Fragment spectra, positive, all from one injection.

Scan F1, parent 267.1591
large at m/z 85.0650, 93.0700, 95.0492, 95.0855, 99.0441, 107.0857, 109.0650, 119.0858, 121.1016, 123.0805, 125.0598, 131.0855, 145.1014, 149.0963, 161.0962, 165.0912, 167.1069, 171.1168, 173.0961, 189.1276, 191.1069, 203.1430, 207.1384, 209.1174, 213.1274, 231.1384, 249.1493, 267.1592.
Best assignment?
Ion formula C15H23O4+; adduct and structure open. Confidence 1.00. RT = 847 s.
Fragment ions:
  267.1592 C15H23O4+ precursor
  249.1493 C15H21O3+
  231.1384 C15H19O2+
  213.1274 C15H17O+
  209.1174 C12H17O3+
  207.1384 C13H19O2+
  203.1430 C14H19O+
  191.1069 C12H15O2+
  189.1276 C13H17O+
  173.0961 C12H13O+
  171.1168 C13H15+
  161.0962 C11H13O+
  131.0855 C10H11+
  119.0858 C9H11+
  109.0650 C7H9O+
  107.0857 C8H11+
  99.0441 C5H7O2+
  95.0855 C7H11+
  95.0492 C6H7O+
  93.0700 C7H9+
  85.0650 C5H9O+

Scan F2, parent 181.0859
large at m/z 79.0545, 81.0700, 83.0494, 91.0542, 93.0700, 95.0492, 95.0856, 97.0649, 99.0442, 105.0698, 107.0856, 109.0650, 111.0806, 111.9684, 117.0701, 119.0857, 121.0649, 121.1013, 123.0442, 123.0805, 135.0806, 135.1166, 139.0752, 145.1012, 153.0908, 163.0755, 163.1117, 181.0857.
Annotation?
Ion formula C10H13O3+; adduct and structure open. Confidence 1.00. RT = 848 s.
Fragment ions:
  181.0857 C10H13O3+ precursor
  163.0755 C10H11O2+
  123.0442 C7H7O2+
  119.0857 C9H11+
  117.0701 C9H9+
  111.0806 C7H11O+
  109.0650 C7H9O+
  107.0856 C8H11+
  105.0698 C8H9+
  99.0442 C5H7O2+
  97.0649 C6H9O+
  95.0856 C7H11+
  95.0492 C6H7O+
  93.0700 C7H9+
  91.0542 C7H7+
  83.0494 C5H7O+
  81.0700 C6H9+
  79.0545 C6H7+

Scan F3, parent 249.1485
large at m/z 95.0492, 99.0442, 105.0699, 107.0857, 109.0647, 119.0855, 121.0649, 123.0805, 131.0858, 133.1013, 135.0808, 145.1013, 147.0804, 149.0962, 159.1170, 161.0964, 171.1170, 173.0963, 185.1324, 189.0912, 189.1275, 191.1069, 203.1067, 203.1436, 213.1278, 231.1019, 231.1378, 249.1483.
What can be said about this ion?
Ion formula C15H21O3+; adduct and structure open. Class: Prenol lipids. Confidence 1.00. RT = 848 s.
Fragment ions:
  249.1483 C15H21O3+ precursor
  231.1378 C15H19O2+
  213.1278 C15H17O+
  203.1436 C14H19O+
  203.1067 C13H15O2+
  191.1069 C12H15O2+
  189.1275 C13H17O+
  189.0912 C12H13O2+
  185.1324 C14H17+
  173.0963 C12H13O+
  171.1170 C13H15+
  161.0964 C11H13O+
  159.1170 C12H15+
  147.0804 C10H11O+
  131.0858 C10H11+
  119.0855 C9H11+
  109.0647 C7H9O+
  107.0857 C8H11+
  105.0699 C8H9+
  99.0442 C5H7O2+
  95.0492 C6H7O+

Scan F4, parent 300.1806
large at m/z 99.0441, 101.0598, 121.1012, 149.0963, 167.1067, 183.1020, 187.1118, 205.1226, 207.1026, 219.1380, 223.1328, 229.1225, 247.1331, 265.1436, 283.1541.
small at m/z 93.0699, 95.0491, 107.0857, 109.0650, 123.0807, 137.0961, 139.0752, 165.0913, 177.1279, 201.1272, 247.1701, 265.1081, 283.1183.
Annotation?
Ion C15H26NO5+, likely [M+NH4]+ of C15H22O5; structure open. Confidence 0.98. RT = 848 s.
Fragment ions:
  283.1541 C15H23O5+
  265.1436 C15H21O4+
  247.1331 C15H19O3+
  229.1225 C15H17O2+
  223.1328 C13H19O3+
  219.1380 C14H19O2+
  207.1026 C12H15O3+
  205.1226 C13H17O2+
  201.1272 C14H17O+
  187.1118 C13H15O+
  183.1020 C10H15O3+
  177.1279 C12H17O+
  109.0650 C7H9O+
  107.0857 C8H11+
  101.0598 C5H9O2+
  99.0441 C5H7O2+
  95.0491 C6H7O+
  93.0699 C7H9+

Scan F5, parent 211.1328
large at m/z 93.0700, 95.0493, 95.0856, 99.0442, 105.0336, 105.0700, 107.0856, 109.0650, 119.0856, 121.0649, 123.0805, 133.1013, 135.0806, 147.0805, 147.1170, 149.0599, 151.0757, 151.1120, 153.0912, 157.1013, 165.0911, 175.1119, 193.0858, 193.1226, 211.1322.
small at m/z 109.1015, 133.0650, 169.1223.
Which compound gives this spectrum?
Ion formula C12H19O3+; adduct and structure open. Confidence 1.00. RT = 849 s.
Fragment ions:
  211.1322 C12H19O3+ precursor
  193.1226 C12H17O2+
  175.1119 C12H15O+
  169.1223 C10H17O2+
  157.1013 C12H13+
  151.1120 C10H15O+
  151.0757 C9H11O2+
  149.0599 C9H9O2+
  147.1170 C11H15+
  147.0805 C10H11O+
  133.0650 C9H9O+
  119.0856 C9H11+
  109.1015 C8H13+
  109.0650 C7H9O+
  107.0856 C8H11+
  105.0700 C8H9+
  105.0336 C7H5O+
  99.0442 C5H7O2+
  95.0856 C7H11+
  95.0493 C6H7O+
  93.0700 C7H9+

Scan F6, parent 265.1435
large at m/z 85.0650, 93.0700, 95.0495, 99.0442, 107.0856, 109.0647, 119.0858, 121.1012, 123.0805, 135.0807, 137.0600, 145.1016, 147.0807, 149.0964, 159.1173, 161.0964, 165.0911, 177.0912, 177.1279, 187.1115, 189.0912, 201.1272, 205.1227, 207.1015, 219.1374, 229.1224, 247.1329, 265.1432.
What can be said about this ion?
Ion formula C15H21O4+; adduct and structure open. Confidence 1.00. RT = 849 s.
Fragment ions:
  265.1432 C15H21O4+ precursor
  247.1329 C15H19O3+
  229.1224 C15H17O2+
  219.1374 C14H19O2+
  207.1015 C12H15O3+
  205.1227 C13H17O2+
  201.1272 C14H17O+
  189.0912 C12H13O2+
  187.1115 C13H15O+
  177.1279 C12H17O+
  177.0912 C11H13O2+
  161.0964 C11H13O+
  159.1173 C12H15+
  147.0807 C10H11O+
  137.0600 C8H9O2+
  119.0858 C9H11+
  109.0647 C7H9O+
  107.0856 C8H11+
  99.0442 C5H7O2+
  95.0495 C6H7O+
  93.0700 C7H9+
  85.0650 C5H9O+

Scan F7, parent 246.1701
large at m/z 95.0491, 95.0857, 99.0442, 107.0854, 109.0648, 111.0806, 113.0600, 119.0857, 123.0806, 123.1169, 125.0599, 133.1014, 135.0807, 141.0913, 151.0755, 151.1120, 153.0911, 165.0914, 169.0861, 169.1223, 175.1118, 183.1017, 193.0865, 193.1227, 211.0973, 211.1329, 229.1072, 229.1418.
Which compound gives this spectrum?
Ion C12H24NO4+, likely [M+NH4]+ of C12H20O4; structure open. Confidence 0.99. RT = 849 s.
Fragment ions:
  211.1329 C12H19O3+
  193.1227 C12H17O2+
  183.1017 C10H15O3+
  175.1118 C12H15O+
  169.1223 C10H17O2+
  169.0861 C9H13O3+
  151.1120 C10H15O+
  151.0755 C9H11O2+
  141.0913 C8H13O2+
  123.1169 C9H15+
  119.0857 C9H11+
  113.0600 C6H9O2+
  111.0806 C7H11O+
  109.0648 C7H9O+
  107.0854 C8H11+
  99.0442 C5H7O2+
  95.0857 C7H11+
  95.0491 C6H7O+

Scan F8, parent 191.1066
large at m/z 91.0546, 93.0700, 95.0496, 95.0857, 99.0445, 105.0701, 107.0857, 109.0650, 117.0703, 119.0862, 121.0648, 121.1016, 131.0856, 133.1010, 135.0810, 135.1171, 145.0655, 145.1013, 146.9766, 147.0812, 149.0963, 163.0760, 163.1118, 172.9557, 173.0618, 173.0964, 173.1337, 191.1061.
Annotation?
Ion formula C12H15O2+; adduct and structure open. Confidence 1.00. RT = 849 s.
Fragment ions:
  191.1061 C12H15O2+ precursor
  173.0964 C12H13O+
  163.1118 C11H15O+
  163.0760 C10H11O2+
  147.0812 C10H11O+
  145.0655 C10H9O+
  135.1171 C10H15+
  131.0856 C10H11+
  119.0862 C9H11+
  117.0703 C9H9+
  109.0650 C7H9O+
  107.0857 C8H11+
  105.0701 C8H9+
  99.0445 C5H7O2+
  95.0857 C7H11+
  95.0496 C6H7O+
  93.0700 C7H9+
  91.0546 C7H7+

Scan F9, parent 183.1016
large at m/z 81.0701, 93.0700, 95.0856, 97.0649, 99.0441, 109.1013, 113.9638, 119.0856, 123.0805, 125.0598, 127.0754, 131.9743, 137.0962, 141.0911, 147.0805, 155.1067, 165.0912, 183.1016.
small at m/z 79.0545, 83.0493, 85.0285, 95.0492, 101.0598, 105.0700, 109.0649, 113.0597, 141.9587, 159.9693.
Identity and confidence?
Ion formula C10H15O3+; adduct and structure open. Confidence 1.00. RT = 850 s.
Fragment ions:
  183.1016 C10H15O3+ precursor
  155.1067 C9H15O2+
  147.0805 C10H11O+
  141.0911 C8H13O2+
  119.0856 C9H11+
  113.0597 C6H9O2+
  109.1013 C8H13+
  109.0649 C7H9O+
  105.0700 C8H9+
  101.0598 C5H9O2+
  99.0441 C5H7O2+
  97.0649 C6H9O+
  95.0856 C7H11+
  95.0492 C6H7O+
  93.0700 C7H9+
  85.0285 C4H5O2+
  83.0493 C5H7O+
  81.0701 C6H9+
  79.0545 C6H7+

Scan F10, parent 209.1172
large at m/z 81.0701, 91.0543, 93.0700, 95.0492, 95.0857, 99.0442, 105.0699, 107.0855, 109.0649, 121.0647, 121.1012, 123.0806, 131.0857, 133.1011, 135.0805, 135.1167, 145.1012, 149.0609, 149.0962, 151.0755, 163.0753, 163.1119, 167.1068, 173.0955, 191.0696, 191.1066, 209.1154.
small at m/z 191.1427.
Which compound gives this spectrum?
Ion formula C12H17O3+; adduct and structure open. Confidence 1.00. RT = 850 s.
Fragment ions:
  209.1154 C12H17O3+ precursor
  191.1066 C12H15O2+
  173.0955 C12H13O+
  163.1119 C11H15O+
  163.0753 C10H11O2+
  151.0755 C9H11O2+
  135.1167 C10H15+
  131.0857 C10H11+
  109.0649 C7H9O+
  107.0855 C8H11+
  105.0699 C8H9+
  99.0442 C5H7O2+
  95.0857 C7H11+
  95.0492 C6H7O+
  93.0700 C7H9+
  91.0543 C7H7+
  81.0701 C6H9+

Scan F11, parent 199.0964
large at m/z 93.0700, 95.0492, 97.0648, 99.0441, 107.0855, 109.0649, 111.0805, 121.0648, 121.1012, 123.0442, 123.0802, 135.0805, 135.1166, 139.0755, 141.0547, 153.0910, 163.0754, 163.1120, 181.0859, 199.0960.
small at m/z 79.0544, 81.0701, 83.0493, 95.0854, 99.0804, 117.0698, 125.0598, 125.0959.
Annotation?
Ion formula C10H15O4+; adduct and structure open. Confidence 1.00. RT = 851 s.
Fragment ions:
  199.0960 C10H15O4+ precursor
  181.0859 C10H13O3+
  163.0754 C10H11O2+
  141.0547 C7H9O3+
  123.0442 C7H7O2+
  117.0698 C9H9+
  111.0805 C7H11O+
  109.0649 C7H9O+
  107.0855 C8H11+
  99.0804 C6H11O+
  99.0441 C5H7O2+
  97.0648 C6H9O+
  95.0854 C7H11+
  95.0492 C6H7O+
  93.0700 C7H9+
  83.0493 C5H7O+
  81.0701 C6H9+
  79.0544 C6H7+

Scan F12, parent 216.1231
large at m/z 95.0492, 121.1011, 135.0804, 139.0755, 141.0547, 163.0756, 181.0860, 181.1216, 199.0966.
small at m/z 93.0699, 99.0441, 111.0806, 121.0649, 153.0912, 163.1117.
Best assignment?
Ion C10H18NO4+, likely [M+NH4]+ of C10H14O4; structure open. Confidence 0.99. RT = 851 s.
Fragment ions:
  199.0966 C10H15O4+
  181.0860 C10H13O3+
  163.0756 C10H11O2+
  141.0547 C7H9O3+
  111.0806 C7H11O+
  99.0441 C5H7O2+
  95.0492 C6H7O+
  93.0699 C7H9+

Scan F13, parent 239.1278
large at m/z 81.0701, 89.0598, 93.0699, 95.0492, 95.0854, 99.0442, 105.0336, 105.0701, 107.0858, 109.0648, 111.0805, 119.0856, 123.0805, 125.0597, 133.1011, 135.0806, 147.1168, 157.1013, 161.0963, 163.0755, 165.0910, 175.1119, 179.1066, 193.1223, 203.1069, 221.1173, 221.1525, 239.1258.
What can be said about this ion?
Ion C13H19O4+, likely [M+H]+ of C13H18O4; structure open. Confidence 0.97. RT = 852 s.
Fragment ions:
  239.1258 C13H19O4+ precursor
  221.1173 C13H17O3+
  203.1069 C13H15O2+
  193.1223 C12H17O2+
  179.1066 C11H15O2+
  175.1119 C12H15O+
  163.0755 C10H11O2+
  161.0963 C11H13O+
  157.1013 C12H13+
  147.1168 C11H15+
  119.0856 C9H11+
  111.0805 C7H11O+
  109.0648 C7H9O+
  107.0858 C8H11+
  105.0701 C8H9+
  105.0336 C7H5O+
  99.0442 C5H7O2+
  95.0854 C7H11+
  95.0492 C6H7O+
  93.0699 C7H9+
  89.0598 C4H9O2+
  81.0701 C6H9+

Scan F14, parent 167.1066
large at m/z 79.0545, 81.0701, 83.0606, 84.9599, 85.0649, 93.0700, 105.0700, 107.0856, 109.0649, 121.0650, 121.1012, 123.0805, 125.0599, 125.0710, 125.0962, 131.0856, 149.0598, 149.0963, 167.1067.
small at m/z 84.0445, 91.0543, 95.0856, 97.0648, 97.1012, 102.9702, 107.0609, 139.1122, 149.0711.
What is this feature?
Ion formula C10H15O2+; adduct and structure open. May be an in-source fragment. Confidence 1.00. RT = 852 s.
Fragment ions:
  139.1122 C9H15O+
  131.0856 C10H11+
  109.0649 C7H9O+
  107.0856 C8H11+
  105.0700 C8H9+
  97.1012 C7H13+
  97.0648 C6H9O+
  95.0856 C7H11+
  93.0700 C7H9+
  91.0543 C7H7+
  85.0649 C5H9O+
  81.0701 C6H9+
  79.0545 C6H7+

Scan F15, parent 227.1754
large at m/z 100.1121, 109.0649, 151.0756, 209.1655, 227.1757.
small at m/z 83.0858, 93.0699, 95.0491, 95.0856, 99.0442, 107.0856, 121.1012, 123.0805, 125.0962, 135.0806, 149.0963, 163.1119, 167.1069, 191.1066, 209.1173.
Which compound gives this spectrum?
Best ion formula, uncertain: C12H23N2O2+. Confidence 0.87. RT = 852 s.
Fragment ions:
  227.1757 C12H23N2O2+ precursor
  209.1655 C12H21N2O+
  163.1119 C11H15O+
  109.0649 C7H9O+
  107.0856 C8H11+
  100.1121 C6H14N+
  99.0442 C5H7O2+
  95.0856 C7H11+
  95.0491 C6H7O+
  93.0699 C7H9+
  83.0858 C6H11+

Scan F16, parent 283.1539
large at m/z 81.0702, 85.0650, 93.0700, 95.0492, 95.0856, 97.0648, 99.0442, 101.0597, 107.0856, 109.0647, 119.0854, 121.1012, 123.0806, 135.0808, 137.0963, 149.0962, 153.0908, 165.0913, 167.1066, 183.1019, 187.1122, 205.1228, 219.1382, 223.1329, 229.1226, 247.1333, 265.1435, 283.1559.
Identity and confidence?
Ion formula C15H23O5+; adduct and structure open. Confidence 1.00. RT = 852 s.
Fragment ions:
  283.1559 C15H23O5+ precursor
  265.1435 C15H21O4+
  247.1333 C15H19O3+
  229.1226 C15H17O2+
  223.1329 C13H19O3+
  219.1382 C14H19O2+
  205.1228 C13H17O2+
  187.1122 C13H15O+
  183.1019 C10H15O3+
  119.0854 C9H11+
  109.0647 C7H9O+
  107.0856 C8H11+
  101.0597 C5H9O2+
  99.0442 C5H7O2+
  97.0648 C6H9O+
  95.0856 C7H11+
  95.0492 C6H7O+
  93.0700 C7H9+
  85.0650 C5H9O+
  81.0702 C6H9+

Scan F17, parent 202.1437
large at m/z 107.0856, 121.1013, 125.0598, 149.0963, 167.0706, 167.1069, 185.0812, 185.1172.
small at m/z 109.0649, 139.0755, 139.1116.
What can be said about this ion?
Ion C10H20NO3+, likely [M+NH4]+ of C10H16O3; structure open. Class: Lactones. Confidence 0.96. RT = 853 s.
Candidates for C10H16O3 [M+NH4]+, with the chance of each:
  0.17 CC(=O)CCCCC1CCC(=O)O1 (in silico)
  0.03 CC(=O)CCC1CC(=O)OC1(C)C
  0.03 6,6-dimethyl-5-(2-oxopropyl)oxan-2-one, CC(=O)CC1CCC(=O)OC1(C)C
  0.77 none of these
Fragment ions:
  185.1172 C10H17O3+
  139.1116 C9H15O+
  109.0649 C7H9O+
  107.0856 C8H11+

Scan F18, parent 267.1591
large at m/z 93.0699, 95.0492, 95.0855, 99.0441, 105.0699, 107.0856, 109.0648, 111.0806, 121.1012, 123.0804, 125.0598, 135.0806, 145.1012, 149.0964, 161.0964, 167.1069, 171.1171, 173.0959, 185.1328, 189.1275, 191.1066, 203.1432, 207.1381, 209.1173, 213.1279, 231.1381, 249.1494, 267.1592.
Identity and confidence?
Ion formula C15H23O4+; adduct and structure open. Confidence 1.00. RT = 854 s.
Fragment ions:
  267.1592 C15H23O4+ precursor
  249.1494 C15H21O3+
  231.1381 C15H19O2+
  213.1279 C15H17O+
  209.1173 C12H17O3+
  207.1381 C13H19O2+
  203.1432 C14H19O+
  191.1066 C12H15O2+
  189.1275 C13H17O+
  185.1328 C14H17+
  173.0959 C12H13O+
  171.1171 C13H15+
  161.0964 C11H13O+
  111.0806 C7H11O+
  109.0648 C7H9O+
  107.0856 C8H11+
  105.0699 C8H9+
  99.0441 C5H7O2+
  95.0855 C7H11+
  95.0492 C6H7O+
  93.0699 C7H9+

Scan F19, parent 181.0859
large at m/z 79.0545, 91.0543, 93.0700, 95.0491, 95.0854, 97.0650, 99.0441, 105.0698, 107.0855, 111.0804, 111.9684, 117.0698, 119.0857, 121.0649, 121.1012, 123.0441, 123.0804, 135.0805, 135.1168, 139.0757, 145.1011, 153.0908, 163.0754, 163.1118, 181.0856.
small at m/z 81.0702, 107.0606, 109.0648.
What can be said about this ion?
Ion formula C10H13O3+; adduct and structure open. Confidence 1.00. RT = 854 s.
Fragment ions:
  181.0856 C10H13O3+ precursor
  163.0754 C10H11O2+
  123.0441 C7H7O2+
  119.0857 C9H11+
  117.0698 C9H9+
  111.0804 C7H11O+
  109.0648 C7H9O+
  107.0855 C8H11+
  105.0698 C8H9+
  99.0441 C5H7O2+
  97.0650 C6H9O+
  95.0854 C7H11+
  95.0491 C6H7O+
  93.0700 C7H9+
  91.0543 C7H7+
  81.0702 C6H9+
  79.0545 C6H7+

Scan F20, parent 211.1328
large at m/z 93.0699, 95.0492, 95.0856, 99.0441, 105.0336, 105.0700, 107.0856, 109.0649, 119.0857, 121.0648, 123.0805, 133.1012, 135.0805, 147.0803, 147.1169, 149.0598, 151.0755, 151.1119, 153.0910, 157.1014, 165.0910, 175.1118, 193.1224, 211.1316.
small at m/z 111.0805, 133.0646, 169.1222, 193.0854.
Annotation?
Ion formula C12H19O3+; adduct and structure open. Confidence 1.00. RT = 855 s.
Fragment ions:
  211.1316 C12H19O3+ precursor
  193.1224 C12H17O2+
  175.1118 C12H15O+
  169.1222 C10H17O2+
  157.1014 C12H13+
  151.1119 C10H15O+
  151.0755 C9H11O2+
  149.0598 C9H9O2+
  147.1169 C11H15+
  147.0803 C10H11O+
  133.0646 C9H9O+
  119.0857 C9H11+
  111.0805 C7H11O+
  109.0649 C7H9O+
  107.0856 C8H11+
  105.0700 C8H9+
  105.0336 C7H5O+
  99.0441 C5H7O2+
  95.0856 C7H11+
  95.0492 C6H7O+
  93.0699 C7H9+

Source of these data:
Source given for the study: environmental samples
Mass spectrometer: Q Exactive
Study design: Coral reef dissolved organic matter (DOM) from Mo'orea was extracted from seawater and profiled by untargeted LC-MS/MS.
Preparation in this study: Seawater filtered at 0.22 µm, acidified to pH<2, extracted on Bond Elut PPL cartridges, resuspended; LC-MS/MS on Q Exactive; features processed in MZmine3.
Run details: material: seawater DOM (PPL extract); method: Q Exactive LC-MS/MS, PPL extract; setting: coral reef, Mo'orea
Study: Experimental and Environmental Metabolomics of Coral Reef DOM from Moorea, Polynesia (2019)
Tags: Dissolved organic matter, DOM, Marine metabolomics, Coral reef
